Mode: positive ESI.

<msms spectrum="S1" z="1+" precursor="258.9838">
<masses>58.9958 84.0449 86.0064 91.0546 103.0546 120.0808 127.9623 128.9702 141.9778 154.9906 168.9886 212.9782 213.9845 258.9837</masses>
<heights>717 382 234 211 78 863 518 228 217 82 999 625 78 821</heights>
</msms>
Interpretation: Ion C8H7N2O4S2+, likely [M+H]+ of C8H6N2O4S2; structure open. tR 3.1 min. CE 55.
Peak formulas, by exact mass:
  58.9958 C2H3S+
  86.0064 C3H4NS+
  91.0546 C7H7+
  103.0546 C8H7+
  127.9623 C4H2NS2+
  128.9702 C4H3NS2+•
  141.9778 C5H4NS2+
  154.9906 C5H3N2O2S+
  168.9886 C6H5N2S2+
  212.9782 C7H5N2O2S2+
  258.9837 C8H7N2O4S2+ (precursor)
Ranked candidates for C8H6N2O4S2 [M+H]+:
  O=C(O)c1csc(C2=NC(C(=O)O)CS2)n1 (in silico): 0.08
  O=C(O)c1cnc(C2=NC(C(=O)O)CS2)s1 (in silico): 0.05
  2-(1,3-thiazol-2-yl)-5H-1,3-thiazole-4,4-dicarboxylic acid, O=C(O)C1(C(=O)O)CSC(c2nccs2)=N1: 0.03
  not listed: 0.84

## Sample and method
Listed for the study as a whole: Human (Intestinal bacteria), Mouse (Intestinal bacteria), Bacteroides (B.fragilis and B.thetaiotaomicron)
Mass spectrometer: Thermo Q-Exactive HF
Time: 24 h
Treatment: 13C-labelled inulin tracer
Material: microbial cells
Method: Fmoc-derivatization-LC-HRMS
This injection: sample source: mouse feces
Project: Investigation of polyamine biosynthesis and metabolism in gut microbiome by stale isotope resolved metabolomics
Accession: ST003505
